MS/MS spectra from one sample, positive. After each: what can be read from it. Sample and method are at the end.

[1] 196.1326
(95.050,85) [C6H7O+]
(97.014,20)
(98.061,55)
(105.067,37)
(107.048,95) [C7H7O+ (C4H11NO lost)]
(107.084,113)
(108.083,44)
(109.065,999) [C7H9O+ (C4H9NO lost)]
(109.101,299) [C8H13+ (C3H5NO2 lost)]
(110.068,114)
(110.103,81)
(116.059,17)
(117.070,65) [C9H9+ (C2H9NO2 lost)]
(119.064,31)
(119.085,184) [C9H11+ (C2H7NO2 lost)]
(120.085,17)
(121.091,30)
(122.084,20)
(123.081,19)
(124.112,23)
(125.093,18)
(131.087,34)
(133.016,16)
(133.104,52)
(135.047,46)
(135.080,35)
(136.112,263) [C9H14N+ (C2H4O2 lost)]
(137.095,396) [C9H13O+ (C2H5NO lost)]
(138.098,35)
(154.122,370) [C9H16NO+ (C2H2O lost)]
(155.129,18)
(156.130,16)
(158.106,19)
(160.100,20)
(161.097,20)
(166.031,17)
Interpretation: Ion formula C11H18NO2+; adduct and structure open. It comes off at 180 s.

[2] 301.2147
(97.064,81) [C6H9O+]
(109.100,192)
(113.099,73)
(117.070,473) [C9H9+]
(119.084,106) [C9H11+]
(129.069,175) [C10H9+]
(131.085,718) [C10H11+]
(131.140,69)
(133.102,999) [C10H13+]
(135.115,110)
(137.099,95)
(143.080,154)
(145.100,113) [C11H13+]
(147.084,85)
(159.116,555) [C12H15+]
(161.011,62)
(161.096,73) [C11H13O+]
(169.102,69)
(170.086,70)
(172.123,68)
(173.131,638)
(174.134,131)
(177.086,66)
(180.090,62)
(183.084,62)
(183.128,74)
(185.129,193)
(187.125,66)
(187.147,142) [C14H19+]
(198.131,64)
(199.154,63)
(231.082,80)
(239.140,71)
(253.196,74)
(255.215,101)
(285.217,65)
Interpretation: Ion formula C20H29O2+; adduct and structure open. Likely class: Prenol lipids. It comes off at 398 s.

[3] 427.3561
(97.101,37) [C7H13+]
(105.070,27) [C8H9+]
(107.085,46) [C8H11+]
(109.102,39) [C8H13+]
(121.101,34) [C9H13+]
(123.118,25)
(133.101,43) [C10H13+]
(135.080,23) [C9H11O+]
(135.116,25) [C10H15+]
(137.132,26) [C10H17+]
(145.100,53)
(147.117,53) [C11H15+]
(149.132,42) [C11H17+]
(157.101,72) [C12H13+]
(159.116,60) [C12H15+]
(161.134,34)
(171.116,26) [C13H15+]
(173.132,24) [C13H17+]
(175.111,91) [C12H15O+]
(183.117,26) [C14H15+]
(189.128,27) [C13H17O+]
(189.164,29) [C14H21+]
(197.131,29)
(199.147,35) [C15H19+]
(211.149,30) [C16H19+]
(213.164,37) [C16H21+]
(215.143,31) [C15H19O+]
(251.179,29)
(253.194,60) [C19H25+]
(269.189,44) [C19H25O+]
(271.205,63) [C19H27O+]
(287.200,25) [C19H27O2+]
(391.336,28) [C29H43+ (2 H2O lost)]
(409.346,209) [C29H45O+ (H2O lost)]
(410.350,66)
(427.357,999) [precursor]
Interpretation: Ion formula C29H47O2+; adduct and structure open. Likely class: Steroids and steroid derivatives. It comes off at 508 s.

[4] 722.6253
(176.153,69)
(203.144,79)
(225.046,55)
(236.198,63) [C13H27NNaO+]
(295.229,59)
(340.282,133) [C18H39NNaO3+]
(722.627,999) [precursor]
Interpretation: Ion formula C42H85NNaO6+; adduct and structure open. Another ion of the same compound would help confirm this. It comes off at 693 s.

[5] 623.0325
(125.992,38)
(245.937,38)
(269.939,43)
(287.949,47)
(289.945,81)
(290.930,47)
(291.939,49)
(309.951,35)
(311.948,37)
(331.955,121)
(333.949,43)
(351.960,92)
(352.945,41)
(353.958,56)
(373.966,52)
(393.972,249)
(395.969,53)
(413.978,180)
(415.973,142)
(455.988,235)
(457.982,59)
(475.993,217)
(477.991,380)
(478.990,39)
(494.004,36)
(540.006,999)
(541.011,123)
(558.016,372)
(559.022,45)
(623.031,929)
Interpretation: No annotation. It comes off at 160 s.

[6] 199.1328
(98.068,73)
(100.044,78)
(103.056,99)
(105.071,535) [C8H9+ (C3H10O3 lost)]
(106.077,71)
(107.086,236) [C8H11+ (C3H8O3 lost)]
(109.098,67)
(111.090,71)
(119.079,72)
(119.093,69)
(120.009,84)
(121.063,83)
(121.101,999) [C9H13+ (C2H6O3 lost)]
(122.105,123)
(123.084,159)
(125.024,198)
(131.055,66)
(133.016,73)
(133.059,65)
(136.084,65)
(137.096,85) [C9H13O+ (C2H6O2 lost)]
(139.105,142)
(140.042,188)
(141.053,110)
(141.071,123)
(142.080,141)
(147.066,79)
(152.063,78)
(153.069,72)
(158.983,68)
(165.044,65)
(172.909,65)
(180.045,77)
(184.015,80)
(184.038,134)
(193.020,109)
Interpretation: Ion formula C11H19O3+; adduct and structure open. It comes off at 152 s.

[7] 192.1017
(99.004,6)
(105.070,15)
(106.063,23)
(107.073,45) [C7H9N+•]
(108.081,110) [C7H10N+ (C4H4O2 lost)]
(110.066,7)
(117.057,8)
(120.050,7)
(120.076,6)
(121.089,8)
(122.060,11)
(123.062,7)
(129.070,5)
(130.069,6)
(132.079,18)
(133.066,21)
(133.096,6)
(134.061,174) [C8H8NO+ (C3H6O lost)]
(135.061,19)
(139.061,6)
(146.062,6)
(147.114,9)
(149.083,140) [C9H11NO+•]
(150.091,397) [C9H12NO+ (C2H2O lost)]
(151.094,62)
(162.055,8)
(164.069,27)
(165.072,6)
(173.073,28)
(174.092,42) [C11H12NO+ (H2O lost)]
(175.078,6)
(181.073,63)
(182.082,9)
(192.102,999) [precursor]
Interpretation: Ion formula C11H14NO2+; adduct and structure open. Likely class: Pyridines and derivatives. It comes off at 139 s.

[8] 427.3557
(95.087,440)
(105.070,381) [C8H9+]
(107.087,479)
(109.100,516)
(119.086,300) [C9H11+]
(121.101,395) [C9H13+]
(123.117,352) [C9H15+]
(133.100,551)
(135.117,336) [C10H15+]
(145.102,999) [C11H13+]
(147.116,787) [C11H15+]
(157.099,381)
(161.132,356) [C12H17+]
(167.034,346)
(171.116,447) [C13H15+]
(173.094,332)
(175.149,562) [C13H19+]
(177.162,408)
(183.115,332)
(187.146,351)
(189.161,568)
(191.182,283)
(195.115,395)
(197.132,290) [C15H17+]
(199.147,330) [C15H19+]
(201.163,426) [C15H21+]
(203.179,587) [C15H23+]
(205.195,317) [C15H25+]
(209.134,417)
(213.161,449)
(217.195,565) [C16H25+]
(221.129,273)
(223.145,380)
(225.127,291) [C16H17O+]
(225.162,315)
(267.175,581)
Interpretation: Ion formula C29H47O2+; adduct and structure open. It comes off at 480 s.
Candidates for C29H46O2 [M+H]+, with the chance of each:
- CC(=O)OC1CCC2(C)C(=CCC3C2CCC2(C)C(C(C)C=CCC(C)C)CCC32)C1: 14%
- other: 86%

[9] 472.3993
(95.084,18)
(105.072,20)
(106.050,999) [C3H8NO3+]
(107.053,56)
(107.081,29)
(121.102,61) [C9H13+]
(130.055,18)
(139.108,17)
(147.120,18)
(153.143,20)
(157.104,19)
(158.102,18)
(164.148,20)
(177.089,22)
(179.077,19)
(191.179,29)
(203.180,19)
(205.015,17)
(214.114,20)
(218.917,20)
(228.120,20)
(236.086,18)
(237.189,26)
(289.215,23)
(309.254,20)
(318.070,20)
(390.379,25)
(409.242,19)
(427.357,164)
(428.359,62)
(429.307,24)
(429.364,32)
(436.372,32)
(454.391,131)
(455.405,38)
(456.385,27)
Interpretation: Ion formula C27H54NO5+; adduct and structure open. It comes off at 508 s.

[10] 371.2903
(95.085,72) [C7H11+]
(106.082,20)
(107.084,47)
(109.103,221)
(118.073,17)
(119.085,57) [C9H11+]
(121.101,37)
(121.129,31)
(125.093,22)
(133.102,16)
(134.098,100)
(136.111,999) [C9H14N+]
(137.095,309) [C9H13O+]
(137.116,192)
(146.096,31)
(147.081,36)
(154.123,108) [C9H16NO+]
(155.107,387) [C9H15O2+]
(155.892,22)
(156.109,73)
(163.077,17)
(164.107,523) [C10H14NO+]
(165.088,47)
(165.112,43)
(177.087,17)
(181.118,16)
(182.117,614) [C10H16NO2+]
(183.121,67)
(196.065,16)
(200.128,688) [C10H18NO3+]
(201.134,46)
(202.136,36)
(280.084,17)
(283.061,25)
(312.253,19)
(313.263,25)
Interpretation: C20H39N2O4+; most likely C20H35NO4 as [M+NH4]+. No structure assigned. Likely class: Fatty Acyls. It comes off at 412 s.

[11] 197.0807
(96.091,53)
(97.070,52)
(103.054,47) [C8H7+ (C2H6O4 lost)]
(105.071,257)
(106.078,100) [C8H10+•]
(107.051,70)
(108.087,80)
(109.066,93)
(109.102,62) [C8H13+ (C2O4 lost)]
(111.078,56)
(119.078,54)
(121.101,999)
(122.073,57)
(122.108,54)
(123.081,91) [C8H11O+ (C2H2O3 lost)]
(124.034,50)
(124.109,56)
(127.076,62) [C7H11O2+ (C3H2O2 lost)]
(133.063,48)
(133.099,108)
(135.117,171)
(137.059,99) [C8H9O2+ (C2H4O2 lost)]
(137.100,95)
(139.067,53)
(140.028,48)
(140.043,112)
(149.094,54)
(154.075,145)
(166.101,54)
(169.017,86)
(171.124,55)
(174.979,57)
(179.066,53)
(180.050,50)
(181.071,75)
(181.127,60)
Interpretation: Ion formula C10H13O4+; adduct and structure open. It comes off at 150 s.

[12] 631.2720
(111.076,50)
(115.054,65) [C9H7+]
(117.071,148)
(129.071,90)
(131.086,143) [C10H11+]
(137.132,59) [C10H17+]
(141.073,63)
(144.086,67)
(145.103,327)
(147.079,98)
(157.101,79) [C12H13+]
(161.093,92) [C9H14NaO+]
(167.086,111) [C13H11+]
(169.102,59) [C13H13+]
(171.121,73)
(179.088,49)
(192.095,59)
(193.103,69)
(207.118,73) [C16H15+]
(221.126,58)
(249.165,983) [C19H21+]
(250.164,115)
(309.186,118) [C21H25O2+]
(310.187,50)
(321.112,47) [C20H17O4+]
(391.192,77) [C16H32NaO9+]
(392.187,57)
(451.214,217) [C18H36NaO11+]
(452.211,94)
(511.231,526)
(512.235,124)
(571.251,999) [C29H40NaO10+ (C2H4O2 lost)]
(572.267,267)
(573.247,85)
(629.400,45)
(631.273,961) [precursor]
Interpretation: C31H44NaO12+; most likely C31H44O12 as [M+Na]+. No structure assigned. It comes off at 360 s.

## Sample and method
Organism or sample type: Atta texana
Mass spectrometer: maXis
Method: C18 reversed phase LC, maXis Q-TOF, ESI positive
Setting: fungus garden layer C
Extract: dichloromethane-methanol (2:1)
Material: fungus garden
Dataset: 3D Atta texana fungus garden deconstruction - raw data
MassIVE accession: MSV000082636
